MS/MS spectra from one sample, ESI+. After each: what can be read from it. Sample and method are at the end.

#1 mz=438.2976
w (0-8%): [55.0550; 57.0706; 58.0659; 67.0549; 69.0705; 70.0658; 71.0863; 81.0704 [C6H9+]; 83.0860 [C6H11+]; 95.0860 [C7H11+]; 97.1016 [C7H13+]; 98.9846 [H4O4P+]; 155.0102 [C3H8O5P+]; 285.2983; 364.2599; 421.2896]
m (8-33%): [84.0814 [C5H10N+]; 267.2876; 420.2868 [C21H43NO5P+ (loss of H2O)]; 438.2975 [precursor]]
s (33-100%): [266.2841 [C18H36N+ (loss of C3H9O6P)]; 284.2947 [C18H38NO+ (loss of C3H7O5P)]]
Call: LPE O-16:1, C21H44NO6P, [M+H]+ (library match). Double-bond position and branching are not determined. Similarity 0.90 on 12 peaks. RT 6.4 min.

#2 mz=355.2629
w (0-8%): [81.0705 [C6H9+]; 95.0860 [C7H11+]; 107.0860 [C8H11+]; 109.1015 [C8H13+]; 121.1014 [C9H13+]; 133.1014 [C10H13+]; 159.1169 [C12H15+ (loss of C12H20O2)]; 161.1325 [C12H17+ (loss of C12H18O2)]; 163.1479 [C12H19+ (loss of C12H16O2)]; 201.1638 [C15H21+ (loss of C9H14O2)]; 215.1794 [C16H23+ (loss of C8H12O2)]; 227.1790 [C17H23+ (loss of C7H12O2)]; 245.1536 [C16H21O2+ (loss of C8H14)]]
m (8-33%): [147.1168 [C11H15+]; 149.1325 [C11H17+]; 199.1482 [C15H19+ (loss of C9H16O2)]; 213.1639 [C16H21+ (loss of C8H14O2)]; 310.2609; 337.2522 [C24H33O+ (loss of H2O)]]
s (33-100%): [145.1012 [C11H13+]; 309.2575 [C23H33+ (loss of CH2O2)]; 355.2631 [precursor]]
Call: Composition C24H35O2+; not identified further. Class: Steroids and steroid derivatives. RT 6.4 min.

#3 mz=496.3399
w (0-8%): [57.0707; 60.0817 [C3H10N+]; 71.0863; 90.9770; 95.0859; 105.1106; 125.0000 [C2H6O4P+]; 146.1435; 163.0154; 185.0770; 313.2751; 345.2365; 478.3317 [C24H49NO6P+ (loss of H2O)]]
m (8-33%): [86.0969 [C5H12N+]; 496.3408 [precursor]]
s (33-100%): [104.1074 [C5H14NO+]; 184.0733 [C5H15NO4P+]]
Call: LPC 16:0, C24H50NO7P, [M+H]+; lysophosphatidylcholine by its class-specific fragments. RT 6.2 min.

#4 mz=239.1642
w (0-8%): [57.0706; 69.0705; 71.0863; 81.0703; 95.0861 [C7H11+ (loss of C7H12O3)]; 99.0442; 107.0861; 109.0652; 109.1015; 119.0858; 123.0807 [C8H11O+ (loss of C6H12O2)]; 133.1008; 135.1167; 137.0963; 161.1322 [C12H17+ (loss of C2H6O3)]; 165.0912; 175.1485; 180.1465; 221.1530]
m (8-33%): [193.1586 [C13H21O+ (loss of CH2O2)]; 239.1638 [precursor]]
s (33-100%): [179.1430 [C12H19O+ (loss of C2H4O2)]]
Call: Composition C14H23O3+; not identified further. RT 6.2 min.

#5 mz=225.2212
w (0-8%): [111.1174 [C8H15+ (loss of C7H14O)]; 165.1635 [C12H21+ (loss of C3H8O)]]
m (8-33%): [55.0550 [C4H7+ (loss of C11H22O)]; 57.0706 [C4H9+ (loss of C11H20O)]; 67.0550 [C5H7+ (loss of C10H22O)]; 69.0706 [C5H9+ (loss of C10H20O)]; 81.0704 [C6H9+ (loss of C9H20O)]; 83.0861 [C6H11+ (loss of C9H18O)]; 85.0653 [C5H9O+ (loss of C10H20)]; 87.0813 [C5H11O+ (loss of C10H18)]; 97.1016 [C7H13+ (loss of C8H16O)]; 109.1016 [C8H13+ (loss of C7H16O)]; 123.1170 [C9H15+ (loss of C6H14O)]; 137.1329 [C10H17+ (loss of C5H12O)]; 151.1476 [C11H19+ (loss of C4H10O)]; 207.2104 [C15H27+ (loss of H2O)]; 225.2205 [precursor]]
s (33-100%): [71.0862 [C5H11+ (loss of C10H18O)]; 85.1017 [C6H13+ (loss of C9H16O)]; 95.0861 [C7H11+ (loss of C8H18O)]; 99.0808 [C6H11O+ (loss of C9H18)]; 113.0963 [C7H13O+ (loss of C8H16)]]
Call: Composition C15H29O+; not identified further. RT 6.4 min.

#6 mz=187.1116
w (0-8%): [58.9759; 131.0857 [C10H11+ (loss of C3H4O)]; 145.1012 [C11H13+ (loss of C2H2O)]; 162.0618; 172.0885 [C12H12O+•]; 180.8153]
m (8-33%): [117.0701 [C9H9+ (loss of C4H6O)]; 145.0648 [C10H9O+ (loss of C3H6)]; 159.1169 [C12H15+ (loss of CO)]]
s (33-100%): [187.1117 [precursor]]
Call: Composition C13H15O+; not identified further. RT 6.0 min.

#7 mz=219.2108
w (0-8%): [55.0550 [C4H7+ (loss of C12H20)]; 57.0706 [C4H9+ (loss of C12H18)]; 83.0861 [C6H11+ (loss of C10H16)]; 122.1051; 137.1329 [C10H17+ (loss of C6H10)]; 159.1163; 164.1522]
m (8-33%): [67.0550 [C5H7+ (loss of C11H20)]; 69.0704 [C5H9+ (loss of C11H18)]; 79.0547 [C6H7+ (loss of C10H20)]; 81.0704 [C6H9+ (loss of C10H18)]; 109.1016 [C8H13+ (loss of C8H14)]; 123.1171 [C9H15+ (loss of C7H12)]; 163.1481 [C12H19+ (loss of C4H8)]; 177.1636 [C13H21+ (loss of C3H6)]]
s (33-100%): [93.0704 [C7H9+ (loss of C9H18)]; 95.0860 [C7H11+ (loss of C9H16)]; 107.0859 [C8H11+ (loss of C8H16)]; 121.1014 [C9H13+ (loss of C7H14)]; 135.1169 [C10H15+ (loss of C6H12)]; 149.1324 [C11H17+ (loss of C5H10)]; 219.2105 [precursor]]
Call: Composition C16H27+; not identified further. RT 6.2 min.

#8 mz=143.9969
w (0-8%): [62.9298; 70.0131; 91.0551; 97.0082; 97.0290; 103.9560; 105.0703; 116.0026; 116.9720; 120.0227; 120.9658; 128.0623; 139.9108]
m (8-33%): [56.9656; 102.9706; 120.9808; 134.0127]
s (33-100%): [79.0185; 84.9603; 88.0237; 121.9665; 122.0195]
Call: No annotation. RT 6.1 min.

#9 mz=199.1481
w (0-8%): [154.0418; 181.9098]
m (8-33%): [55.0550 [C4H7+ (loss of C11H12)]; 67.0551 [C5H7+ (loss of C10H12)]; 69.0705 [C5H9+ (loss of C10H10)]; 74.0970; 81.0705 [C6H9+ (loss of C9H10)]; 83.0862 [C6H11+ (loss of C9H8)]; 91.0546 [C7H7+ (loss of C8H12)]; 93.0704 [C7H9+ (loss of C8H10)]; 95.0860 [C7H11+ (loss of C8H8)]; 97.0651; 97.1013 [C7H13+ (loss of C8H6)]; 107.0859 [C8H11+ (loss of C7H8)]; 111.0811; 121.1017 [C9H13+ (loss of C6H6)]; 143.0856 [C11H11+ (loss of C4H8)]; 156.9196; 157.1013 [C12H13+ (loss of C3H6)]; 167.1425]
s (33-100%): [149.1321 [C11H17+ (loss of C4H2)]; 199.1484 [precursor]]
Call: Composition C15H19+; not identified further. RT 6.3 min.

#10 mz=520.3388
w (0-8%): [50.0634; 60.0815 [C3H10N+]; 60.9201; 67.0552; 69.0706; 84.8749; 95.0864; 105.1105; 124.9997 [C2H6O4P+]; 185.0773; 358.6879; 502.3319 [C26H49NO6P+ (loss of H2O)]]
m (8-33%): [86.0969 [C5H12N+]; 520.3364 [precursor]]
s (33-100%): [104.1073 [C5H14NO+]; 184.0732 [C5H15NO4P+]]
Call: Lipid: LPC 18:2 (C26H50NO7P, [M+H]+). RT 6.0 min.

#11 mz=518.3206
w (0-8%): [50.9814; 81.0709 [C6H9+]; 83.0863 [C6H11+]; 313.2760; 446.4203]
m (8-33%): [86.0970 [C5H12N+]; 146.9823 [C2H5NaO4P+]]
s (33-100%): [104.1073 [C5H14NO+]; 459.2474 [C21H41NaO7P+ (loss of C3H9N)]]
Call: Lipid LPC 16:0 (C24H50NO7P, [M+Na]+), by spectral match. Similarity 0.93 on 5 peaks. RT 6.3 min.

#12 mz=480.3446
w (0-8%): [68.8942; 69.0706; 207.8409; 226.8916; 239.0976; 243.1957]
m (8-33%): [60.0816 [C3H10N+]; 125.0002 [C2H6O4P+]; 181.0258 [C5H10O5P+]; 184.0734 [C5H15NO4P+]; 240.1001 [C8H19NO5P+]]
s (33-100%): [86.0970 [C5H12N+]; 104.1074 [C5H14NO+]; 480.3455 [precursor]]
Call: Composition C24H51NO6P+; not identified further. Class: Glycerophospholipids. RT 6.4 min.

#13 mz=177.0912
w (0-8%): [58.0660; 91.0547 [C7H7+ (loss of C4H6O2)]; 107.0857 [C8H11+ (loss of C3H2O2)]; 121.1012 [C9H13+ (loss of C2O2)]; 131.0856 [C10H11+ (loss of CH2O2)]; 157.0742; 159.0805 [C11H11O+ (loss of H2O)]; 162.0674 [C10H10O2+•]]
m (8-33%): [119.0492 [C8H7O+ (loss of C3H6O)]; 121.0650 [C8H9O+ (loss of C3H4O)]; 149.0958 [C10H13O+ (loss of CO)]]
s (33-100%): [177.0910 [precursor]]
Call: Composition C11H13O2+; not identified further. RT 6.5 min.

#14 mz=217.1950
w (0-8%): [57.0708 [C4H9+ (loss of C12H16)]; 79.0547 [C6H7+ (loss of C10H18)]; 83.0860 [C6H11+ (loss of C10H14)]; 123.1175 [C9H15+ (loss of C7H10)]; 149.1326 [C11H17+ (loss of C5H8)]; 189.1638 [C14H21+ (loss of C2H4)]]
m (8-33%): [67.0549 [C5H7+ (loss of C11H18)]; 81.0705 [C6H9+ (loss of C10H16)]; 91.0547 [C7H7+ (loss of C9H18)]; 93.0703 [C7H9+ (loss of C9H16)]; 95.0861 [C7H11+ (loss of C9H14)]; 105.0704 [C8H9+ (loss of C8H16)]; 107.0856 [C8H11+ (loss of C8H14)]; 109.1017 [C8H13+ (loss of C8H12)]; 119.0858 [C9H11+ (loss of C7H14)]; 121.1016 [C9H13+ (loss of C7H12)]; 135.1167 [C10H15+ (loss of C6H10)]; 147.1171 [C11H15+ (loss of C5H10)]; 161.1326 [C12H17+ (loss of C4H8)]; 175.1482 [C13H19+ (loss of C3H6)]]
s (33-100%): [133.1014 [C10H13+ (loss of C6H12)]; 217.1952 [precursor]]
Call: Composition C16H25+; not identified further. RT 6.4 min.

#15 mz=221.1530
w (0-8%): [55.0550 [C4H7+ (loss of C10H14O2)]; 81.0705; 91.0546 [C7H7+ (loss of C7H14O2)]; 93.0702 [C7H9+ (loss of C7H12O2)]; 107.0859 [C8H11+ (loss of C6H10O2)]; 115.0758; 131.0857; 147.0806; 148.1201; 161.0962; 175.1482; 190.1315; 193.1591]
m (8-33%): [105.0702 [C8H9+ (loss of C6H12O2)]; 119.0857 [C9H11+ (loss of C5H10O2)]; 133.1013 [C10H13+ (loss of C4H8O2)]; 145.1011 [C11H13+ (loss of C3H8O2)]; 171.1168 [C13H15+ (loss of CH6O2)]; 189.1274 [C13H17O+ (loss of CH4O)]; 221.1533 [precursor]]
s (33-100%): [147.1168 [C11H15+ (loss of C3H6O2)]; 161.1324 [C12H17+ (loss of C2H4O2)]]
Call: Composition C14H21O2+; not identified further. RT 6.1 min.

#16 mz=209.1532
w (0-8%): [55.0550 [C4H7+ (loss of C9H14O2)]; 73.0654 [C4H9O+ (loss of C9H12O)]; 79.0546; 119.0856 [C9H11+ (loss of C4H10O2)]; 121.0648; 134.1043; 135.0803; 136.1200; 162.0615; 167.0860]
m (8-33%): [81.0705 [C6H9+ (loss of C7H12O2)]; 93.0705 [C7H9+ (loss of C6H12O2)]; 95.0859 [C7H11+ (loss of C6H10O2)]; 107.0858 [C8H11+ (loss of C5H10O2)]; 115.0754 [C6H11O2+ (loss of C7H10)]; 121.1014 [C9H13+ (loss of C4H8O2)]; 133.1014 [C10H13+ (loss of C3H8O2)]; 159.1167 [C12H15+ (loss of CH6O2)]; 209.1538 [precursor]]
s (33-100%): [135.1169 [C10H15+ (loss of C3H6O2)]; 149.1324 [C11H17+ (loss of C2H4O2)]; 177.1274 [C12H17O+ (loss of CH4O)]]
Call: Composition C13H21O2+; not identified further. RT 6.1 min.

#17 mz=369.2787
m (8-33%): [81.0705 [C6H9+]; 93.0704 [C7H9+]; 95.0860 [C7H11+]; 107.0859 [C8H11+]; 115.0757 [C6H11O2+]; 119.0857 [C9H11+]; 121.1013 [C9H13+]; 131.0856 [C10H11+]; 135.1169 [C10H15+]; 145.1012 [C11H13+]; 147.1168 [C11H15+]; 157.1012 [C12H13+]; 173.1325 [C13H17+ (loss of C12H20O2)]; 175.1479 [C13H19+ (loss of C12H18O2)]; 185.1326 [C14H17+ (loss of C11H20O2)]; 199.1481 [C15H19+ (loss of C10H18O2)]; 213.1636 [C16H21+ (loss of C9H16O2)]]
s (33-100%): [105.0702 [C8H9+]; 133.1012 [C10H13+]; 159.1169 [C12H15+]; 161.1325 [C12H17+]; 369.2787 [precursor]]
Call: Composition C25H37O2+; not identified further. RT 6.2 min.

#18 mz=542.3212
w (0-8%): [64.0176; 81.0704; 186.8475; 248.3102; 337.2726; 484.2508]
m (8-33%): [86.0970 [C5H12N+]; 146.9818 [C2H5NaO4P+]; 483.2477 [C23H41NaO7P+ (loss of C3H9N)]; 542.3209 [precursor]]
s (33-100%): [104.1073 [C5H14NO+]]
Call: C26H50NNaO7P+; most likely C26H50NO7P as [M+Na]+. No structure assigned. Class: Glycerophospholipids. RT 6.0 min.

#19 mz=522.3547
w (0-8%): [60.0815 [C3H10N+]; 105.1106; 391.9377; 504.3434]
m (8-33%): [86.0970 [C5H12N+]; 125.0000 [C2H6O4P+]; 522.3574 [precursor]]
s (33-100%): [104.1074 [C5H14NO+]; 184.0734 [C5H15NO4P+]]
Call: LPC 18:1, C26H52NO7P, [M+H]+; lysophosphatidylcholine by its class-specific fragments. RT 6.4 min.

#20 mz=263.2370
m (8-33%): [57.0707 [C4H9+]; 71.0861 [C5H11+ (loss of C13H20O)]; 83.0861 [C6H11+ (loss of C12H20O)]; 93.0704 [C7H9+ (loss of C11H22O)]; 105.0703 [C8H9+ (loss of C10H22O)]; 107.0860 [C8H11+ (loss of C10H20O)]; 119.0857 [C9H11+ (loss of C9H20O)]; 121.1013 [C9H13+ (loss of C9H18O)]; 123.1169 [C9H15+ (loss of C9H16O)]; 133.1013 [C10H13+ (loss of C8H18O)]; 135.1170 [C10H15+ (loss of C8H16O)]; 147.1169 [C11H15+ (loss of C7H16O)]; 149.1325 [C11H17+ (loss of C7H14O)]; 161.1324 [C12H17+ (loss of C6H14O)]; 231.1320]
s (33-100%): [67.0549 [C5H7+ (loss of C13H24O)]; 81.0705 [C6H9+ (loss of C12H22O)]; 95.0860 [C7H11+ (loss of C11H20O)]; 109.1016 [C8H13+ (loss of C10H18O)]; 240.1375; 245.2262 [C18H29+ (loss of H2O)]; 263.2367 [precursor]]
Call: Composition C18H31O+; not identified further. RT 6.2 min.

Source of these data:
Organism or sample type: Rattus norvegicus
Instrument: Q Exactive
Preparation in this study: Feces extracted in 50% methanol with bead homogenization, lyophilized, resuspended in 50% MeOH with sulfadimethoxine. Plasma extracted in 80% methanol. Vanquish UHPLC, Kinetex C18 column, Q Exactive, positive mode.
Strain: Sprague Dawley
Treatment: control diet
Extract: methanol-water methanol-water (1:1)
Latitude and longitude as deposited: 42.06 N, 87.67 W
Time: time point 2
Method: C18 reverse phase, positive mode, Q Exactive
Material: feces
Study: ONR Primary - Stool and Plasma
Keywords: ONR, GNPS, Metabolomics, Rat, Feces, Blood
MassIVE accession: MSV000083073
